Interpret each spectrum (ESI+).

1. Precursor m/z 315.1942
55.0545: 66% = C4H7+, 67.0547: 80% = C5H7+, 69.0331: 61% = C4H5O+, 91.0540: 62% = C7H7+, 93.0699: 78% = C7H9+, 105.0698: 84% = C8H9+, 107.0852: 85% = C8H11+, 119.0857: 97% = C9H11+, 157.1011: 100% = C12H13+, 185.0958: 65% = C13H13O+
-> Composition C20H27O3+; not identified further. RT 596 s.

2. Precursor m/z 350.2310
55.0549: 47% = C4H7+, 67.0548: 51% = C5H7+, 69.0704: 70% = C5H9+, 81.0704: 55% = C6H9+, 93.0702: 58% = C7H9+, 95.0859: 78% = C7H11+, 105.0703: 57% = C8H9+, 107.0859: 100% = C8H11+, 109.1016: 66% = C8H13+, 121.1012: 48% = C9H13+
-> Level 3: related to the [M+NH4]+ ion of 9-hydroxy-1,4a-dimethyl-7-propan-2-yl-2,3,4,9,10,10a-hexahydrophenanthrene-1-carboxylic acid, CC(C)c1ccc2c(c1)C(O)CC1C(C)(C(=O)O)CCCC21C, with +O (+15.9949 Da). That gives C20H28O4 ([M+NH4]+). Suggests an extra oxygen (hydroxylated or oxidized form). The scaffold is a hypothesis. RT 597 s.

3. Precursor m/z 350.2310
67.0545: 52% = C5H7+, 69.0334: 71%, 69.0701: 59% = C5H9+, 81.0702: 75% = C6H9+, 93.0698: 75% = C7H9+, 95.0856: 81% = C7H11+, 107.0855: 100% = C8H11+, 109.1010: 68% = C8H13+, 119.0853: 53% = C9H11+, 147.1169: 48% = C11H15+
-> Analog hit: 9-hydroxy-1,4a-dimethyl-7-propan-2-yl-2,3,4,9,10,10a-hexahydrophenanthrene-1-carboxylic acid | CC(C)c1ccc2c(c1)C(O)CC1C(C)(C(=O)O)CCCC21C | [M+NH4]+ | delta +15.9949 | +O. That gives C20H28O4 ([M+NH4]+). The link is tentative. RT 598 s.

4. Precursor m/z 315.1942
55.0541: 77% = C4H7+, 69.0704: 100% = C5H9+, 81.0693: 84% = C6H9+, 95.0852: 63% = C7H11+, 121.1007: 61% = C9H13+, 133.1014: 58% = C10H13+, 143.0847: 56% = C11H11+, 157.1008: 61% = C12H13+, 173.0948: 58%, 185.0955: 54% = C13H13O+
-> Composition C20H27O3+; not identified further. RT 599 s.

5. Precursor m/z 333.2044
57.0334: 62% = C3H5O+, 67.0543: 65% = C5H7+, 81.0698: 68% = C6H9+, 93.0701: 69% = C7H9+, 95.0857: 71% = C7H11+, 105.0706: 57% = C8H9+, 107.0853: 88% = C8H11+, 109.1011: 73% = C8H13+, 119.0864: 52% = C9H11+, 151.0751: 100% = C9H11O2+
-> Composition C20H29O4+; not identified further. RT 602 s.

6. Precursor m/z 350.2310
55.0549: 90% = C4H7+, 57.0340: 74% = C3H5O+, 69.0705: 100% = C5H9+, 81.0713: 68%, 95.0854: 65% = C7H11+, 105.0706: 78% = C8H9+, 107.0859: 80% = C8H11+, 119.0864: 91% = C9H11+, 121.1004: 69% = C9H13+, 133.1011: 65% = C10H13+
-> Ion C20H32NO4+, likely [M+NH4]+ of C20H28O4; structure open. RT 602 s.

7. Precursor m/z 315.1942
81.0707: 56% = C6H9+, 105.0710: 59%, 121.1007: 54% = C9H13+, 133.1022: 100% = C10H13+, 143.0870: 79%, 147.0794: 60%, 157.1001: 47%, 161.0961: 58% = C11H13O+, 198.1046: 47% = C14H14O+•, 199.1115: 75% = C14H15O+
-> Composition C20H27O3+; not identified further. RT 603 s.
Ranked candidates: 4-Oxoretinoic acid, CC(C=CC1=C(C)C(=O)CCC1(C)C)=CC=CC(C)=CC(=O)O as [M+H]+, p=6%; dihydroxyretinoate, CC(C=CC1=C(C)C(O)CCC1(C)CO)=CC=CC(C)=CC(=O)O as [M+H-H2O]+, p=4%; not listed, p=90%

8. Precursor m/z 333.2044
55.0540: 51% = C4H7+, 69.0698: 68% = C5H9+, 91.0529: 84%, 93.0699: 79% = C7H9+, 95.0858: 64% = C7H11+, 107.0851: 100% = C8H11+, 109.1019: 57% = C8H13+, 123.0810: 52% = C8H11O+, 143.0841: 52%, 151.0760: 97% = C9H11O2+
-> Ion C20H29O4+, likely [M+H]+ of C20H28O4; structure open. RT 604 s.

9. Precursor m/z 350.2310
67.0544: 100% = C5H7+, 69.0688: 52%, 81.0698: 63% = C6H9+, 95.0493: 62% = C6H7O+, 95.0859: 91% = C7H11+, 105.0703: 69% = C8H9+, 123.0801: 53% = C8H11O+, 133.1019: 92% = C10H13+, 145.0998: 67%, 161.0971: 53% = C11H13O+
-> Composition C20H32NO4+; not identified further. Class: Prenol lipids. RT 605 s.

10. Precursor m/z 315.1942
69.0704: 68% = C5H9+, 81.0693: 60% = C6H9+, 95.0845: 69%, 107.0856: 74% = C8H11+, 119.0862: 77% = C9H11+, 123.1165: 81% = C9H15+, 135.1166: 74% = C10H15+, 145.1012: 100% = C11H13+, 159.1174: 74% = C12H15+, 185.0960: 86% = C13H13O+
-> Composition C20H27O3+; not identified further. RT 607 s.

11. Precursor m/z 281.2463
55.0548: 100% = C4H7+, 57.0697: 48% = C4H9+, 67.0543: 68% = C5H7+, 69.0702: 94% = C5H9+, 71.0855: 30% = C5H11+, 81.0712: 44%, 83.0853: 69% = C6H11+, 85.0635: 25%, 95.0850: 43% = C7H11+, 97.1014: 19% = C7H13+
-> Composition C18H33O2+; not identified further. Class: Fatty Acyls. RT 607 s.

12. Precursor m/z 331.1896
67.0547: 25% = C5H7+, 81.0706: 38% = C6H9+, 83.0129: 100% = C4H3O2+, 91.0549: 41% = C7H7+, 95.0847: 23% = C7H11+, 105.0698: 25% = C8H9+, 109.1004: 25% = C8H13+, 121.1002: 26%, 159.0809: 19% = C11H11O+, 189.0906: 21% = C12H13O2+
-> Ion C20H27O4+, likely [M+H]+ of C20H26O4; structure open. RT 608 s.

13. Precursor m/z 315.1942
55.0538: 58% = C4H7+, 81.0687: 33%, 83.0126: 100% = C4H3O2+, 91.0542: 50% = C7H7+, 95.0858: 43% = C7H11+, 107.0870: 29%, 123.0801: 22% = C8H11O+, 143.0839: 32%, 177.0918: 25% = C11H13O2+, 185.1377: 28%
-> Composition C20H27O3+; not identified further. RT 608 s.

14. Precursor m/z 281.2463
55.0163: 11%, 55.0542: 14% = C4H7+, 57.0695: 69% = C4H9+, 67.0545: 100% = C5H7+, 69.0703: 58% = C5H9+, 71.0853: 37% = C5H11+, 81.0694: 27% = C6H9+, 93.0701: 13% = C7H9+, 95.0861: 57% = C7H11+, 109.1005: 22% = C8H13+
-> Composition C18H33O2+; not identified further. Class: Fatty Acyls. RT 608 s.

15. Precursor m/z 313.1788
81.0698: 37% = C6H9+, 83.0121: 78% = C4H3O2+, 95.0853: 48% = C7H11+, 105.0703: 41% = C8H9+, 147.1161: 23% = C11H15+, 185.0590: 28% = C12H9O2+, 187.1119: 30% = C13H15O+, 201.0927: 25%, 216.1131: 23%, 257.1546: 100% = C17H21O2+ loss of C3H4O
-> Composition C20H25O3+; not identified further. RT 608 s.

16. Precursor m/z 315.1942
67.0548: 48% = C5H7+, 78.0471: 47% = C6H6+•, 91.0550: 100% = C7H7+, 93.0682: 54%, 107.0848: 69% = C8H11+, 119.0852: 66% = C9H11+, 121.0651: 89% = C8H9O+, 142.0787: 81% = C11H10+•, 145.0973: 48%, 147.0790: 74%
-> Composition C20H27O3+; not identified further. RT 609 s.

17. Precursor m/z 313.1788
55.0175: 63% = C3H3O+, 69.0701: 52% = C5H9+, 83.0131: 66% = C4H3O2+, 93.0690: 38% = C7H9+, 107.0477: 40%, 141.0683: 45%, 145.1009: 71% = C11H13+, 159.0809: 33% = C11H11O+, 196.1223: 35%, 257.1545: 100% = C17H21O2+ loss of C3H4O
-> Composition C20H25O3+; not identified further. RT 609 s.

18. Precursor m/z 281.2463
55.0542: 71% = C4H7+, 57.0699: 100% = C4H9+, 67.0549: 38% = C5H7+, 69.0704: 67% = C5H9+, 71.0857: 27% = C5H11+, 81.0703: 30% = C6H9+, 83.0862: 25% = C6H11+, 95.0859: 26% = C7H11+, 97.1006: 13% = C7H13+, 109.1014: 19% = C8H13+
-> Composition C18H33O2+; not identified further. Class: Fatty Acyls. RT 611 s.

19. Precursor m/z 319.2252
57.0706: 58% = C4H9+, 67.0546: 75% = C5H7+, 69.0701: 88% = C5H9+, 91.0547: 58% = C7H7+, 93.0689: 74% = C7H9+, 95.0859: 100% = C7H11+, 97.0643: 57% = C6H9O+, 107.0847: 78% = C8H11+, 119.0858: 78% = C9H11+, 159.1161: 57% = C12H15+
-> Composition C20H31O3+; not identified further. RT 612 s.

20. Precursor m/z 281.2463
55.0540: 97% = C4H7+, 57.0697: 92% = C4H9+, 67.0549: 100% = C5H7+, 69.0701: 72% = C5H9+, 71.0867: 61%, 81.0697: 80% = C6H9+, 83.0859: 53% = C6H11+, 91.0539: 46% = C7H7+, 95.0850: 38% = C7H11+, 109.1010: 66% = C8H13+
-> Composition C18H33O2+; not identified further. RT 614 s.

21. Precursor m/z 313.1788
67.0552: 19% = C5H7+, 83.0124: 24% = C4H3O2+, 145.0650: 19% = C10H9O+, 175.0776: 18%, 185.0581: 25%, 187.0754: 18% = C12H11O2+, 201.0904: 25% = C13H13O2+, 203.0696: 22% = C12H11O3+, 215.1053: 52%, 257.1543: 100% = C17H21O2+ loss of C3H4O
-> Composition C20H25O3+; not identified further. RT 614 s.

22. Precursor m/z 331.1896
55.0543: 17% = C4H7+, 81.0706: 25% = C6H9+, 83.0131: 100% = C4H3O2+, 93.0700: 22% = C7H9+, 105.0699: 16% = C8H9+, 119.0856: 17% = C9H11+, 131.0830: 14%, 143.0859: 27% = C11H11+, 145.1003: 20% = C11H13+, 159.1161: 30% = C12H15+
-> Composition C20H27O4+; not identified further. RT 615 s.

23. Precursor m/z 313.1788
69.0700: 28% = C5H9+, 91.0543: 29% = C7H7+, 133.1014: 23% = C10H13+, 173.0967: 24% = C12H13O+, 187.0742: 27%, 187.1133: 22%, 201.0898: 40%, 215.1049: 23%, 239.1062: 21% = C16H15O2+ loss of C4H10O, 257.1538: 100% = C17H21O2+ loss of C3H4O
-> Composition C20H25O3+; not identified further. RT 615 s.

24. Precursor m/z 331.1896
55.0547: 62% = C4H7+, 69.0696: 27% = C5H9+, 83.0134: 100% = C4H3O2+, 93.0704: 38% = C7H9+, 95.0858: 29% = C7H11+, 121.0658: 33% = C8H9O+, 121.1025: 29%, 175.0748: 47% = C11H11O2+, 201.1285: 29%, 211.1116: 31% = C15H15O+
-> Composition C20H27O4+; not identified further. RT 616 s.

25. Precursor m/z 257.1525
129.0702: 57% = C10H9+, 143.0847: 49% = C11H11+, 155.0865: 100% = C12H11+, 158.0708: 84%, 159.0805: 56% = C11H11O+ loss of C6H10O, 185.0966: 85% = C13H13O+ loss of C4H8O, 186.0676: 69% = C12H10O2+•, 199.1121: 66% = C14H15O+ loss of C3H6O, 201.0903: 61% = C13H13O2+ loss of C4H8, 257.1531: 55% = C17H21O2+ (precursor)
-> Composition C17H21O2+; not identified further. RT 616 s.

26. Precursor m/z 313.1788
67.0544: 15% = C5H7+, 81.0703: 13% = C6H9+, 83.0136: 23% = C4H3O2+, 173.0596: 14% = C11H9O2+, 185.0612: 11%, 187.0769: 12%, 201.0919: 12% = C13H13O2+, 214.1345: 20% = C15H18O+•, 215.1065: 17% = C14H15O2+ loss of C6H10O, 257.1544: 100% = C17H21O2+ loss of C3H4O
-> Composition C20H25O3+; not identified further. RT 617 s.

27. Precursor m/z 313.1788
67.0537: 12% = C5H7+, 81.0703: 21% = C6H9+, 145.1024: 16%, 159.1171: 13% = C12H15+, 173.0957: 12% = C12H13O+, 201.0912: 13% = C13H13O2+, 203.0710: 15% = C12H11O3+, 215.1068: 26% = C14H15O2+ loss of C6H10O, 239.1079: 15%, 257.1547: 100% = C17H21O2+ loss of C3H4O
-> Composition C20H25O3+; not identified further. RT 618 s.

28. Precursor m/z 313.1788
81.0702: 46% = C6H9+, 83.0133: 36% = C4H3O2+, 145.0664: 23%, 161.0960: 22% = C11H13O+, 171.0793: 23%, 203.0704: 22% = C12H11O3+, 214.1367: 27%, 215.1078: 26%, 225.0905: 26% = C15H13O2+ loss of C5H12O, 257.1536: 100% = C17H21O2+ loss of C3H4O
-> Composition C20H25O3+; not identified further. RT 620 s.

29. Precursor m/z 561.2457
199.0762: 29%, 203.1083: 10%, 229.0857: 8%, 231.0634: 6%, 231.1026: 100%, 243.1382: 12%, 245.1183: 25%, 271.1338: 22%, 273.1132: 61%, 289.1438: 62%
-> Unknown. RT 621 s.

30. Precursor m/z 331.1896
77.0386: 17% = C6H5+, 83.0135: 100% = C4H3O2+, 91.0544: 40% = C7H7+, 95.0861: 56% = C7H11+, 105.0702: 20% = C8H9+, 119.0864: 46% = C9H11+, 143.0860: 27% = C11H11+, 147.0806: 25% = C10H11O+, 149.0947: 21%, 255.1360: 16%
-> Composition C20H27O4+; not identified further. RT 621 s.

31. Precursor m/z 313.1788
55.0556: 35%, 81.0708: 43% = C6H9+, 83.0135: 89% = C4H3O2+, 95.0857: 36% = C7H11+, 109.1017: 34% = C8H13+, 131.0878: 34%, 135.1173: 34% = C10H15+, 159.0791: 41%, 196.0905: 32%, 257.1537: 100% = C17H21O2+ loss of C3H4O
-> Composition C20H25O3+; not identified further. RT 622 s.

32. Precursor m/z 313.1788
81.0698: 100% = C6H9+, 93.0731: 54%, 95.0856: 78% = C7H11+, 119.0856: 36% = C9H11+, 131.0848: 48% = C10H11+, 135.0812: 66% = C9H11O+, 159.0796: 57% = C11H11O+, 187.0768: 38%, 195.1191: 51%, 241.1573: 32%
-> Composition C20H25O3+; not identified further. RT 625 s.

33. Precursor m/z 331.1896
67.0538: 66% = C5H7+, 81.0692: 28% = C6H9+, 83.0126: 100% = C4H3O2+, 93.0703: 48% = C7H9+, 105.0710: 28%, 107.0850: 29% = C8H11+, 145.1019: 26% = C11H13+, 159.1156: 30%, 161.0960: 29% = C11H13O+, 175.0740: 27%
-> Composition C20H27O4+; not identified further. RT 626 s.

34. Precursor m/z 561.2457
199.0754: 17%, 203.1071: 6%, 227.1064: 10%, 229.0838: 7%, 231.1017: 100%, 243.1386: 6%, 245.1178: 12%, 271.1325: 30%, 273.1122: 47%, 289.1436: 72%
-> Unknown. RT 627 s.

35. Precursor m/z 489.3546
69.0329: 53% = C4H5O+, 71.0494: 100% = C4H7O+, 95.0846: 62% = C7H11+, 107.0853: 49% = C8H11+, 123.1165: 71% = C9H15+, 127.1096: 66%, 165.1268: 85% = C11H17O+, 189.1629: 49% = C14H21+, 439.3172: 70%, 471.3492: 52% = C30H47O4+ loss of H2O
-> Composition C30H49O5+; not identified further. RT 629 s.

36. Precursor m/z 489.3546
71.0488: 27% = C4H7O+, 81.0695: 32% = C6H9+, 95.0852: 41% = C7H11+, 119.0846: 36% = C9H11+, 147.1169: 29% = C11H15+, 165.1267: 100% = C11H17O+, 183.1367: 48%, 199.1482: 28% = C15H19+, 439.3188: 60%, 471.3487: 27% = C30H47O4+ loss of H2O
-> Composition C30H49O5+; not identified further. RT 631 s.
Ranked candidates for C30H50O6 [M+H-H2O]+: CC1CC(C(O)C(C)(C)O)OC2CC3(C)C4(C)CCC5C(C)(C)C(=O)CCC5(C)C4CCC3(O)C12O, p=18%; not listed, p=82%

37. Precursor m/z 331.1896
69.0706: 52% = C5H9+, 79.0542: 33% = C6H7+, 83.0132: 100% = C4H3O2+, 93.0691: 28% = C7H9+, 107.0852: 54% = C8H11+, 145.0990: 26%, 169.1015: 30% = C13H13+, 185.0955: 32% = C13H13O+, 187.1110: 35% = C13H15O+, 215.1084: 28%
-> Composition C20H27O4+; not identified further. RT 635 s.

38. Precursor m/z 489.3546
83.0489: 25% = C5H7O+, 93.0693: 24% = C7H9+, 145.0284: 34% = C9H5O2+, 175.1474: 20% = C13H19+, 177.0536: 61%, 199.1133: 18%, 199.1462: 19%, 203.1065: 24% = C13H15O2+, 439.3221: 100% = C29H43O3+ loss of CH6O2, 471.3456: 67% = C30H47O4+ loss of H2O
-> Composition C30H49O5+; not identified further. RT 635 s.

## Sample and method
Organism or sample type: Sandwithia guyanensis
MS platform: 6520 Quadrupole Time-of-Flight LC/MS
Preparation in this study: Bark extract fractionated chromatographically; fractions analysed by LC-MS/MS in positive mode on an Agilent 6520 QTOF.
Sample metadata: material: bark; fraction: F9
Project: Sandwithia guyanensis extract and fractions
Tags: Sandwithia, Euphorbiaceae
Repository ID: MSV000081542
